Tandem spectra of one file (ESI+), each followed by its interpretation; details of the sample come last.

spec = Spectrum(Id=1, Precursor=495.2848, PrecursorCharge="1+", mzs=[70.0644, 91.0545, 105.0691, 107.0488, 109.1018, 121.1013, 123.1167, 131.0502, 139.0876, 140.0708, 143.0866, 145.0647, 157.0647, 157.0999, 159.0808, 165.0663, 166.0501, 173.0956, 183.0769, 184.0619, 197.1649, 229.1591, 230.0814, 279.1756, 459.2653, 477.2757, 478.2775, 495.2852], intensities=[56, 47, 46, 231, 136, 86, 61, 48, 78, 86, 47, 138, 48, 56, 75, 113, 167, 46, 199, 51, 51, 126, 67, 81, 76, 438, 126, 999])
Likely formula C29H38N2O5 ([M+H]+, ion C29H39N2O5+). (p = 0.93). Eluted at 787 s.
Peak formulas, by exact mass: 70.0644 C4H8N+; 91.0545 C7H7+; 105.0691 C8H9+; 107.0488 C7H7O+; 109.1018 C8H13+; 121.1013 C9H13+; 123.1167 C9H15+; 140.0708 C7H10NO2+; 145.0647 C10H9O+; 157.0647 C11H9O+; 159.0808 C11H11O+; 165.0663 C8H9N2O2+; 166.0501 C8H8NO3+; 173.0956 C12H13O+; 183.0769 C8H11N2O3+; 197.1649 C11H21N2O+; 229.1591 C16H21O+; 230.0814 C13H12NO3+; 459.2653 C29H35N2O3+; 477.2757 C29H37N2O4+; 495.2852 precursor
Structure candidates for C29H38N2O5 [M+H]+, most likely first: Ikarugamycin epoxide, CCC1C(C)CC2C3CC4C=CC(O)=C5C(=O)NC(CCCNC(=O)C=CCC4C3C3OC3C12)C5=O: 0.13; Xanthobaccin C, CCC1CC2CC3C4CC=CC(=O)NCCCC5NC(=O)C(=C5O)C(=O)C=CC4CC(=O)C3C2C1C: 0.13; not listed: 0.74

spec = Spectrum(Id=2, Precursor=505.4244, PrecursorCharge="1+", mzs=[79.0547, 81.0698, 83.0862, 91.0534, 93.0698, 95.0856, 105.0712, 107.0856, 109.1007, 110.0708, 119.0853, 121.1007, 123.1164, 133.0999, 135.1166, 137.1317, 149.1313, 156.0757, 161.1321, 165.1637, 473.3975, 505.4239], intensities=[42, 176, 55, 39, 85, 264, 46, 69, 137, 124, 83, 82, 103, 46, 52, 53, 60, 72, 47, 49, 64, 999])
Ion formula C32H57O4+; adduct and structure open. (p = 0.99). Eluted at 781 s.
Peak formulas, by exact mass: 79.0547 C6H7+; 81.0698 C6H9+; 83.0862 C6H11+; 91.0534 C7H7+; 93.0698 C7H9+; 95.0856 C7H11+; 107.0856 C8H11+; 109.1007 C8H13+; 119.0853 C9H11+; 121.1007 C9H13+; 123.1164 C9H15+; 135.1166 C10H15+; 137.1317 C10H17+; 161.1321 C12H17+; 165.1637 C12H21+; 473.3975 C31H53O3+; 505.4239 precursor

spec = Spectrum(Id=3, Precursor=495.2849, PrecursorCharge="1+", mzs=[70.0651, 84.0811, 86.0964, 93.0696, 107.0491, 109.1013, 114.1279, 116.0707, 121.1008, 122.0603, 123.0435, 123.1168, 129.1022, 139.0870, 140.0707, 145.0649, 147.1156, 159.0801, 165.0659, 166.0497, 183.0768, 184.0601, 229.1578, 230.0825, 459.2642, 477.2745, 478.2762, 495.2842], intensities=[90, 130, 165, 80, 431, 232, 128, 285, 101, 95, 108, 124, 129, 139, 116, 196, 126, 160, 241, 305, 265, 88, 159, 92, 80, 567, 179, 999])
Likely formula C29H38N2O5 ([M+H]+, ion C29H39N2O5+). (p = 0.89). Eluted at 773 s.
Peak formulas, by exact mass: 70.0651 C4H8N+; 84.0811 C5H10N+; 86.0964 C5H12N+; 93.0696 C7H9+; 107.0491 C7H7O+; 109.1013 C8H13+; 114.1279 C7H16N+; 116.0707 C5H10NO2+; 121.1008 C9H13+; 122.0603 C7H8NO+; 123.0435 C7H7O2+; 123.1168 C9H15+; 129.1022 C6H13N2O+; 139.0870 C7H11N2O+; 140.0707 C7H10NO2+; 145.0649 C10H9O+; 159.0801 C11H11O+; 165.0659 C8H9N2O2+; 166.0497 C8H8NO3+; 183.0768 C8H11N2O3+; 184.0601 C8H10NO4+; 229.1578 C16H21O+; 459.2642 C29H35N2O3+; 477.2745 C29H37N2O4+; 495.2842 precursor
Structure candidates for C29H38N2O5 [M+H]+, most likely first: Ikarugamycin epoxide, CCC1C(C)CC2C3CC4C=CC(O)=C5C(=O)NC(CCCNC(=O)C=CCC4C3C3OC3C12)C5=O: 0.21; Xanthobaccin C, CCC1CC2CC3C4CC=CC(=O)NCCCC5NC(=O)C(=C5O)C(=O)C=CC4CC(=O)C3C2C1C: 0.05; not listed: 0.74

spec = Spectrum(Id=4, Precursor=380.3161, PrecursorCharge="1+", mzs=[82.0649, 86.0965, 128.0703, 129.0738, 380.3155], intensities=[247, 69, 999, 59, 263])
Likely formula C23H41NO3 ([M+H]+, ion C23H42NO3+). (p = 0.91). Eluted at 775 s.
Peak formulas, by exact mass: 82.0649 C5H8N+; 86.0965 C5H12N+; 128.0703 C6H10NO2+; 380.3155 precursor

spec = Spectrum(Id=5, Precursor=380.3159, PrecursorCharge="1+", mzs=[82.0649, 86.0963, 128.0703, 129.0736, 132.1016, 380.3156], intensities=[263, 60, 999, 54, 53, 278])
Likely formula C23H41NO3 ([M+H]+, ion C23H42NO3+). (p = 0.91). Eluted at 776 s.
Peak formulas, by exact mass: 82.0649 C5H8N+; 86.0963 C5H12N+; 128.0703 C6H10NO2+; 132.1016 C6H14NO2+; 380.3156 precursor

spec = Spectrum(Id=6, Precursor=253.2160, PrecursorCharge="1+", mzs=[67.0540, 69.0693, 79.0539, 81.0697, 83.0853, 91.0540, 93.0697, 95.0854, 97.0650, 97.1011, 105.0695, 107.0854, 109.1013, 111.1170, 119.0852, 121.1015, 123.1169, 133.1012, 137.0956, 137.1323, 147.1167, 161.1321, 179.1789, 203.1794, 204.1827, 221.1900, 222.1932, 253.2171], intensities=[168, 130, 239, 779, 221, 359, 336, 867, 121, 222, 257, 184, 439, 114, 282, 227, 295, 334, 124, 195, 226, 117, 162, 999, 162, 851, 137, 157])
Ion formula C16H29O2+; adduct and structure open. (p = 1.00). Eluted at 786 s.
Peak formulas, by exact mass: 67.0540 C5H7+; 69.0693 C5H9+; 79.0539 C6H7+; 81.0697 C6H9+; 83.0853 C6H11+; 91.0540 C7H7+; 93.0697 C7H9+; 95.0854 C7H11+; 97.0650 C6H9O+; 97.1011 C7H13+; 105.0695 C8H9+; 107.0854 C8H11+; 109.1013 C8H13+; 111.1170 C8H15+; 119.0852 C9H11+; 121.1015 C9H13+; 123.1169 C9H15+; 133.1012 C10H13+; 137.0956 C9H13O+; 137.1323 C10H17+; 179.1789 C13H23+; 203.1794 C15H23+; 221.1900 C15H25O+; 253.2171 precursor

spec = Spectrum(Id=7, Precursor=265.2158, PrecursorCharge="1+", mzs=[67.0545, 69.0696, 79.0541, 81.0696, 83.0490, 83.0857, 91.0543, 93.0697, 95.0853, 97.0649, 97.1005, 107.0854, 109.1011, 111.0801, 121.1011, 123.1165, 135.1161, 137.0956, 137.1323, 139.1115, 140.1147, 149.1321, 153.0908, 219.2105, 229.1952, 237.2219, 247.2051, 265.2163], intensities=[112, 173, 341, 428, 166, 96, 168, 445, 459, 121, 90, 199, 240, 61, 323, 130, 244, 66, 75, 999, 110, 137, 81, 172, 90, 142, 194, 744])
Ion formula C17H29O2+; adduct and structure open. (p = 1.00). Eluted at 788 s.
Peak formulas, by exact mass: 67.0545 C5H7+; 69.0696 C5H9+; 79.0541 C6H7+; 81.0696 C6H9+; 83.0490 C5H7O+; 83.0857 C6H11+; 91.0543 C7H7+; 93.0697 C7H9+; 95.0853 C7H11+; 97.0649 C6H9O+; 97.1005 C7H13+; 107.0854 C8H11+; 109.1011 C8H13+; 111.0801 C7H11O+; 121.1011 C9H13+; 123.1165 C9H15+; 135.1161 C10H15+; 137.0956 C9H13O+; 137.1323 C10H17+; 139.1115 C9H15O+; 149.1321 C11H17+; 153.0908 C9H13O2+; 219.2105 C16H27+; 229.1952 C17H25+; 237.2219 C16H29O+; 247.2051 C17H27O+; 265.2163 precursor

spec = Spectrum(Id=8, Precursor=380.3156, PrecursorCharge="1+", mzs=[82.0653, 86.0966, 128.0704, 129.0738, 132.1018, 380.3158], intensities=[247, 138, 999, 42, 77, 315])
Likely formula C23H41NO3 ([M+H]+, ion C23H42NO3+). (p = 0.91). Eluted at 773 s.
Peak formulas, by exact mass: 82.0653 C5H8N+; 86.0966 C5H12N+; 128.0704 C6H10NO2+; 132.1018 C6H14NO2+; 380.3158 precursor

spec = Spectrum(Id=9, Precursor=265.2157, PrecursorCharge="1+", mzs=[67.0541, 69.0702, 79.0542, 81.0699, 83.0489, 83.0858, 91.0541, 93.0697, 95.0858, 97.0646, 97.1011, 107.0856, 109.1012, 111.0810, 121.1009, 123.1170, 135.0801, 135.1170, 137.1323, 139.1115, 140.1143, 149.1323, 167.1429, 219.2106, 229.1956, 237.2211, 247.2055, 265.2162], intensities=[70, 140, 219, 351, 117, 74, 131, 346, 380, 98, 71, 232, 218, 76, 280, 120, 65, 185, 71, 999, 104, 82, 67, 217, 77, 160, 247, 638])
Ion formula C17H29O2+; adduct and structure open. (p = 1.00). Eluted at 790 s.
Peak formulas, by exact mass: 67.0541 C5H7+; 69.0702 C5H9+; 79.0542 C6H7+; 81.0699 C6H9+; 83.0489 C5H7O+; 83.0858 C6H11+; 91.0541 C7H7+; 93.0697 C7H9+; 95.0858 C7H11+; 97.0646 C6H9O+; 97.1011 C7H13+; 107.0856 C8H11+; 109.1012 C8H13+; 111.0810 C7H11O+; 121.1009 C9H13+; 123.1170 C9H15+; 135.0801 C9H11O+; 135.1170 C10H15+; 137.1323 C10H17+; 139.1115 C9H15O+; 149.1323 C11H17+; 167.1429 C11H19O+; 219.2106 C16H27+; 229.1956 C17H25+; 237.2211 C16H29O+; 247.2055 C17H27O+; 265.2162 precursor

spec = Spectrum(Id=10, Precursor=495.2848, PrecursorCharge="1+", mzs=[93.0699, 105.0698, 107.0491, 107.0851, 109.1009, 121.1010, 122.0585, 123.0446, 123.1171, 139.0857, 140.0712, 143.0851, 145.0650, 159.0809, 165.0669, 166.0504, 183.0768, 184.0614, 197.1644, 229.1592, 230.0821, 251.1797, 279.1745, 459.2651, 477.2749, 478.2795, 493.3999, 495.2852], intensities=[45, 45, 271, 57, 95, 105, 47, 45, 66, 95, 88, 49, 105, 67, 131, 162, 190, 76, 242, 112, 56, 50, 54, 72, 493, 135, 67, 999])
Likely formula C29H38N2O5 ([M+H]+, ion C29H39N2O5+). (p = 0.92). Eluted at 790 s.
Peak formulas, by exact mass: 93.0699 C7H9+; 105.0698 C8H9+; 107.0491 C7H7O+; 107.0851 C8H11+; 109.1009 C8H13+; 121.1010 C9H13+; 123.0446 C7H7O2+; 123.1171 C9H15+; 139.0857 C7H11N2O+; 140.0712 C7H10NO2+; 143.0851 C11H11+; 145.0650 C10H9O+; 159.0809 C11H11O+; 166.0504 C8H8NO3+; 183.0768 C8H11N2O3+; 197.1644 C11H21N2O+; 229.1592 C16H21O+; 251.1797 C19H23+; 279.1745 C20H23O+; 459.2651 C29H35N2O3+; 477.2749 C29H37N2O4+; 495.2852 precursor
Structure candidates for C29H38N2O5 [M+H]+, most likely first: Ikarugamycin epoxide, CCC1C(C)CC2C3CC4C=CC(O)=C5C(=O)NC(CCCNC(=O)C=CCC4C3C3OC3C12)C5=O: 0.13; Xanthobaccin C, CCC1CC2CC3C4CC=CC(=O)NCCCC5NC(=O)C(=C5O)C(=O)C=CC4CC(=O)C3C2C1C: 0.13; not listed: 0.74

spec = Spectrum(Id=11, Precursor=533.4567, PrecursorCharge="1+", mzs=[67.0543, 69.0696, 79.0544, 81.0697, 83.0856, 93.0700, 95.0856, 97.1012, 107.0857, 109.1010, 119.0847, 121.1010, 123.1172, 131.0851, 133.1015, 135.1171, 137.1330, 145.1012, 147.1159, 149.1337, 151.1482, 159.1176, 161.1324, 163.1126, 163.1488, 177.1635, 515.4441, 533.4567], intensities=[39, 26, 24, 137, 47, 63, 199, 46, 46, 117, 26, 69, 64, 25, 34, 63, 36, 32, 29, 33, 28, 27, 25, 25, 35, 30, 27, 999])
Best ion formula, uncertain: C34H61O4+. (p = 0.58). Eluted at 790 s.
Peak formulas, by exact mass: 67.0543 C5H7+; 69.0696 C5H9+; 79.0544 C6H7+; 81.0697 C6H9+; 83.0856 C6H11+; 93.0700 C7H9+; 95.0856 C7H11+; 97.1012 C7H13+; 107.0857 C8H11+; 109.1010 C8H13+; 119.0847 C9H11+; 121.1010 C9H13+; 123.1172 C9H15+; 131.0851 C10H11+; 133.1015 C10H13+; 135.1171 C10H15+; 137.1330 C10H17+; 145.1012 C11H13+; 147.1159 C11H15+; 151.1482 C11H19+; 159.1176 C12H15+; 161.1324 C12H17+; 163.1488 C12H19+; 177.1635 C13H21+; 515.4441 C34H59O3+; 533.4567 precursor

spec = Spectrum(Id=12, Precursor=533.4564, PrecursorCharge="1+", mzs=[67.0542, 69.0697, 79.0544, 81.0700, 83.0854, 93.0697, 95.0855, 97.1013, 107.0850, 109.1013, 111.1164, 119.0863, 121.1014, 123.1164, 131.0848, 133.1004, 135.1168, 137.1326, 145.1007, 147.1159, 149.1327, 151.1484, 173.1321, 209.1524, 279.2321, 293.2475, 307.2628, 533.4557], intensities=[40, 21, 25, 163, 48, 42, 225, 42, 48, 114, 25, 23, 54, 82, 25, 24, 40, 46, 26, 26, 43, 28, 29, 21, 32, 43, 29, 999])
Best ion formula, uncertain: C34H61O4+. (p = 0.58). Eluted at 769 s.
Peak formulas, by exact mass: 67.0542 C5H7+; 69.0697 C5H9+; 79.0544 C6H7+; 81.0700 C6H9+; 83.0854 C6H11+; 93.0697 C7H9+; 95.0855 C7H11+; 97.1013 C7H13+; 107.0850 C8H11+; 109.1013 C8H13+; 111.1164 C8H15+; 119.0863 C9H11+; 121.1014 C9H13+; 123.1164 C9H15+; 131.0848 C10H11+; 133.1004 C10H13+; 135.1168 C10H15+; 137.1326 C10H17+; 145.1007 C11H13+; 147.1159 C11H15+; 149.1327 C11H17+; 151.1484 C11H19+; 173.1321 C13H17+; 279.2321 C18H31O2+; 293.2475 C19H33O2+; 307.2628 C20H35O2+; 533.4557 precursor

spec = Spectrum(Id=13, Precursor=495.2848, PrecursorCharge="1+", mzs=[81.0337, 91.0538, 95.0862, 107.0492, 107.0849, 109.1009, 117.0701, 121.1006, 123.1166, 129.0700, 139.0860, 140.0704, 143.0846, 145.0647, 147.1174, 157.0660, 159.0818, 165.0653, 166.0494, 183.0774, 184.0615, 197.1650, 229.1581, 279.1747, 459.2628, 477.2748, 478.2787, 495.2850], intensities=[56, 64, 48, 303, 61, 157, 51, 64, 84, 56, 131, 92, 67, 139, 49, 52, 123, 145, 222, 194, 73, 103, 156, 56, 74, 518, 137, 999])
Likely formula C29H38N2O5 ([M+H]+, ion C29H39N2O5+). (p = 0.92). Eluted at 789 s.
Peak formulas, by exact mass: 81.0337 C5H5O+; 91.0538 C7H7+; 95.0862 C7H11+; 107.0492 C7H7O+; 107.0849 C8H11+; 109.1009 C8H13+; 117.0701 C9H9+; 121.1006 C9H13+; 123.1166 C9H15+; 129.0700 C10H9+; 139.0860 C7H11N2O+; 140.0704 C7H10NO2+; 143.0846 C11H11+; 145.0647 C10H9O+; 147.1174 C11H15+; 165.0653 C8H9N2O2+; 166.0494 C8H8NO3+; 197.1650 C11H21N2O+; 229.1581 C16H21O+; 279.1747 C20H23O+; 459.2628 C29H35N2O3+; 477.2748 C29H37N2O4+; 495.2850 precursor
Structure candidates for C29H38N2O5 [M+H]+, most likely first: Ikarugamycin epoxide, CCC1C(C)CC2C3CC4C=CC(O)=C5C(=O)NC(CCCNC(=O)C=CCC4C3C3OC3C12)C5=O: 0.13; Xanthobaccin C, CCC1CC2CC3C4CC=CC(=O)NCCCC5NC(=O)C(=C5O)C(=O)C=CC4CC(=O)C3C2C1C: 0.13; not listed: 0.74

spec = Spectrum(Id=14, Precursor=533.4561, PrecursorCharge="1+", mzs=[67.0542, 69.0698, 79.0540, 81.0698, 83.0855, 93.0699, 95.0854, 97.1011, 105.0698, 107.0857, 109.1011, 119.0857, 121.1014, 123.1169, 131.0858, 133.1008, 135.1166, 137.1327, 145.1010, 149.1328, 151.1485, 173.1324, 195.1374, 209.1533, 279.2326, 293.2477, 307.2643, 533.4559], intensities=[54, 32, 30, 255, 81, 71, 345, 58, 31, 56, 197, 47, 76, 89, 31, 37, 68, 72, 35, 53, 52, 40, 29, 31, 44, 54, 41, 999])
Best ion formula, uncertain: C34H61O4+. (p = 0.58). Eluted at 768 s.
Peak formulas, by exact mass: 67.0542 C5H7+; 69.0698 C5H9+; 79.0540 C6H7+; 81.0698 C6H9+; 83.0855 C6H11+; 93.0699 C7H9+; 95.0854 C7H11+; 97.1011 C7H13+; 105.0698 C8H9+; 107.0857 C8H11+; 109.1011 C8H13+; 119.0857 C9H11+; 121.1014 C9H13+; 123.1169 C9H15+; 131.0858 C10H11+; 133.1008 C10H13+; 135.1166 C10H15+; 137.1327 C10H17+; 145.1010 C11H13+; 149.1328 C11H17+; 151.1485 C11H19+; 173.1324 C13H17+; 195.1374 C12H19O2+; 209.1533 C13H21O2+; 279.2326 C18H31O2+; 293.2477 C19H33O2+; 533.4559 precursor

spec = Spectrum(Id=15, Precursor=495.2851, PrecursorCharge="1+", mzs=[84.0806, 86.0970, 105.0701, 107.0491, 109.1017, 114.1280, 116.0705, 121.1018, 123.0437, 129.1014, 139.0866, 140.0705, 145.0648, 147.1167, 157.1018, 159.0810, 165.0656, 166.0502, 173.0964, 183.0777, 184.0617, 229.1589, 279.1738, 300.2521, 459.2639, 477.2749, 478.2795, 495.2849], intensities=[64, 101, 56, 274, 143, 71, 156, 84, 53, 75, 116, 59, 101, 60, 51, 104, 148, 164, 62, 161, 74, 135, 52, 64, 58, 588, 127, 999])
Likely formula C29H38N2O5 ([M+H]+, ion C29H39N2O5+). (p = 0.92). Eluted at 772 s.
Peak formulas, by exact mass: 84.0806 C5H10N+; 86.0970 C5H12N+; 105.0701 C8H9+; 107.0491 C7H7O+; 109.1017 C8H13+; 114.1280 C7H16N+; 116.0705 C5H10NO2+; 121.1018 C9H13+; 123.0437 C7H7O2+; 129.1014 C6H13N2O+; 139.0866 C7H11N2O+; 140.0705 C7H10NO2+; 145.0648 C10H9O+; 147.1167 C11H15+; 157.1018 C12H13+; 159.0810 C11H11O+; 165.0656 C8H9N2O2+; 166.0502 C8H8NO3+; 173.0964 C12H13O+; 229.1589 C16H21O+; 279.1738 C20H23O+; 459.2639 C29H35N2O3+; 477.2749 C29H37N2O4+; 495.2849 precursor
Structure candidates for C29H38N2O5 [M+H]+, most likely first: Ikarugamycin epoxide, CCC1C(C)CC2C3CC4C=CC(O)=C5C(=O)NC(CCCNC(=O)C=CCC4C3C3OC3C12)C5=O: 0.13; Xanthobaccin C, CCC1CC2CC3C4CC=CC(=O)NCCCC5NC(=O)C(=C5O)C(=O)C=CC4CC(=O)C3C2C1C: 0.13; not listed: 0.74

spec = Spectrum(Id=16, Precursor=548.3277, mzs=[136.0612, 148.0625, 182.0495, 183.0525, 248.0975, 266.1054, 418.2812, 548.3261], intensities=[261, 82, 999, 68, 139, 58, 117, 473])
No confident match or formula. Eluted at 784 s.

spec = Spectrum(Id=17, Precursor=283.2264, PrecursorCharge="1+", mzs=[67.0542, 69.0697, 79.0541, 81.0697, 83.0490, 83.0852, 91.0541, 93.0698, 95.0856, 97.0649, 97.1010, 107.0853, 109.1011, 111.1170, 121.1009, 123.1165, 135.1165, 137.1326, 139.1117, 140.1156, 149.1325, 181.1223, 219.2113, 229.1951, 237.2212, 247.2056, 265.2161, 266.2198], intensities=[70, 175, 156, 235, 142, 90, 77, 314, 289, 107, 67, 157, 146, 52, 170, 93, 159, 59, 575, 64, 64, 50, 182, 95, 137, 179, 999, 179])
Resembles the [M+H]+ spectrum of FA 18:3;O (m/z 295.2268); the precursor differs by -C. So [M+H]+ of C17H30O3. The link is tentative. Eluted at 790 s.
Peak formulas, by exact mass: 67.0542 C5H7+; 69.0697 C5H9+; 79.0541 C6H7+; 81.0697 C6H9+; 83.0490 C5H7O+; 83.0852 C6H11+; 91.0541 C7H7+; 93.0698 C7H9+; 95.0856 C7H11+; 97.0649 C6H9O+; 97.1010 C7H13+; 107.0853 C8H11+; 109.1011 C8H13+; 111.1170 C8H15+; 121.1009 C9H13+; 123.1165 C9H15+; 135.1165 C10H15+; 137.1326 C10H17+; 139.1117 C9H15O+; 149.1325 C11H17+; 237.2212 C16H29O+; 247.2056 C17H27O+; 265.2161 C17H29O2+

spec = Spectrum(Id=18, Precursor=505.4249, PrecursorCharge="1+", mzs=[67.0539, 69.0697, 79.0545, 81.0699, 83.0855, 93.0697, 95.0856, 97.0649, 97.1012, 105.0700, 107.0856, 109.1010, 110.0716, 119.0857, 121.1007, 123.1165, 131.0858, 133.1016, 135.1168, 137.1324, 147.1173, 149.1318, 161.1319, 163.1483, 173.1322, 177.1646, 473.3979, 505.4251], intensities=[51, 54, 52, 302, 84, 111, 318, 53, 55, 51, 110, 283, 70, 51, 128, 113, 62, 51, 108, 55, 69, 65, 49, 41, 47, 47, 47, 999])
Ion formula C32H57O4+; adduct and structure open. (p = 0.99). Eluted at 783 s.
Peak formulas, by exact mass: 67.0539 C5H7+; 69.0697 C5H9+; 79.0545 C6H7+; 81.0699 C6H9+; 83.0855 C6H11+; 93.0697 C7H9+; 95.0856 C7H11+; 97.0649 C6H9O+; 97.1012 C7H13+; 105.0700 C8H9+; 107.0856 C8H11+; 109.1010 C8H13+; 119.0857 C9H11+; 121.1007 C9H13+; 123.1165 C9H15+; 131.0858 C10H11+; 133.1016 C10H13+; 135.1168 C10H15+; 137.1324 C10H17+; 147.1173 C11H15+; 149.1318 C11H17+; 161.1319 C12H17+; 163.1483 C12H19+; 173.1322 C13H17+; 473.3979 C31H53O3+; 505.4251 precursor

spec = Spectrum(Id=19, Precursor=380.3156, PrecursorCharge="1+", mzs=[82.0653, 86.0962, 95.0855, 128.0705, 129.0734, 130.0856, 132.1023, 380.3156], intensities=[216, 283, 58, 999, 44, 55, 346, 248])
Likely formula C23H41NO3 ([M+H]+, ion C23H42NO3+). (p = 0.89). Eluted at 790 s.
Peak formulas, by exact mass: 82.0653 C5H8N+; 86.0962 C5H12N+; 95.0855 C7H11+; 128.0705 C6H10NO2+; 130.0856 C6H12NO2+; 132.1023 C6H14NO2+; 380.3156 precursor

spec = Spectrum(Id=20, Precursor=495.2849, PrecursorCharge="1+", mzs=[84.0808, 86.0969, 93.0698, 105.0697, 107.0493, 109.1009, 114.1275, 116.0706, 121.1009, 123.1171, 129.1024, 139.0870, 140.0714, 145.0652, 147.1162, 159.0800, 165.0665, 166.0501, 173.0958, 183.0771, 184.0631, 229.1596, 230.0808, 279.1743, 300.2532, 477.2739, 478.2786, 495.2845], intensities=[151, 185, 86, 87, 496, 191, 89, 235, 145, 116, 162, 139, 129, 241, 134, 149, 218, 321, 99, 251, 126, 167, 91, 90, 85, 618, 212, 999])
Likely formula C29H38N2O5 ([M+H]+, ion C29H39N2O5+). (p = 0.91). Eluted at 774 s.
Peak formulas, by exact mass: 84.0808 C5H10N+; 86.0969 C5H12N+; 93.0698 C7H9+; 105.0697 C8H9+; 107.0493 C7H7O+; 109.1009 C8H13+; 114.1275 C7H16N+; 116.0706 C5H10NO2+; 121.1009 C9H13+; 123.1171 C9H15+; 129.1024 C6H13N2O+; 139.0870 C7H11N2O+; 140.0714 C7H10NO2+; 145.0652 C10H9O+; 147.1162 C11H15+; 159.0800 C11H11O+; 165.0665 C8H9N2O2+; 166.0501 C8H8NO3+; 173.0958 C12H13O+; 183.0771 C8H11N2O3+; 184.0631 C11H8N2O+•; 230.0808 C13H12NO3+; 279.1743 C20H23O+; 477.2739 C29H37N2O4+; 495.2845 precursor
Structure candidates for C29H38N2O5 [M+H]+, most likely first: Ikarugamycin epoxide, CCC1C(C)CC2C3CC4C=CC(O)=C5C(=O)NC(CCCNC(=O)C=CCC4C3C3OC3C12)C5=O: 0.22; Xanthobaccin C, CCC1CC2CC3C4CC=CC(=O)NCCCC5NC(=O)C(=C5O)C(=O)C=CC4CC(=O)C3C2C1C: 0.05; not listed: 0.73

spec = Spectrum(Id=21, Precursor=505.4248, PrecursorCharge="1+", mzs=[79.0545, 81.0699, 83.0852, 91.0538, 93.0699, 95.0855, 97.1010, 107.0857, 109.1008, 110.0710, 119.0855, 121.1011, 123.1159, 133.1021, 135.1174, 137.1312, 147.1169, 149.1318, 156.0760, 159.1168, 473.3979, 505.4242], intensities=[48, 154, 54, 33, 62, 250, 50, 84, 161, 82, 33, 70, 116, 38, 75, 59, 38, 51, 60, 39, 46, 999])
Ion formula C32H57O4+; adduct and structure open. (p = 0.99). Eluted at 782 s.
Peak formulas, by exact mass: 79.0545 C6H7+; 81.0699 C6H9+; 83.0852 C6H11+; 91.0538 C7H7+; 93.0699 C7H9+; 95.0855 C7H11+; 97.1010 C7H13+; 107.0857 C8H11+; 109.1008 C8H13+; 119.0855 C9H11+; 121.1011 C9H13+; 123.1159 C9H15+; 135.1174 C10H15+; 147.1169 C11H15+; 149.1318 C11H17+; 159.1168 C12H15+; 473.3979 C31H53O3+; 505.4242 precursor

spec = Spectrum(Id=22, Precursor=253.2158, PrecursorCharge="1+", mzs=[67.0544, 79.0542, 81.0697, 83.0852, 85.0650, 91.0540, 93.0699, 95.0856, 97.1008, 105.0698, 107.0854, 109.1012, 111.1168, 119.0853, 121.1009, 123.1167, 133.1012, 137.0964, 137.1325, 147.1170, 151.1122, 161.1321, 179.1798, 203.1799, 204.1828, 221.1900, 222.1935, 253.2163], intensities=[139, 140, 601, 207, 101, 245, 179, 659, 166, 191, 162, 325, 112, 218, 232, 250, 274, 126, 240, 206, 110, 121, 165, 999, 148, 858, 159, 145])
Ion formula C16H29O2+; adduct and structure open. (p = 1.00). Eluted at 789 s.
Peak formulas, by exact mass: 67.0544 C5H7+; 79.0542 C6H7+; 81.0697 C6H9+; 83.0852 C6H11+; 85.0650 C5H9O+; 91.0540 C7H7+; 93.0699 C7H9+; 95.0856 C7H11+; 97.1008 C7H13+; 105.0698 C8H9+; 107.0854 C8H11+; 109.1012 C8H13+; 111.1168 C8H15+; 119.0853 C9H11+; 121.1009 C9H13+; 123.1167 C9H15+; 133.1012 C10H13+; 137.0964 C9H13O+; 137.1325 C10H17+; 151.1122 C10H15O+; 179.1798 C13H23+; 203.1799 C15H23+; 221.1900 C15H25O+; 253.2163 precursor

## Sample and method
Organism or sample type: Pseudoalteromonas
Instrument: impact II
Preparation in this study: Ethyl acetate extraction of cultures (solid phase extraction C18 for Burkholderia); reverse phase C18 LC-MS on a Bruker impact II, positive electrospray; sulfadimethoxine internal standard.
Extract: fresh (wet) material
Material: bacterial culture from coral isolate
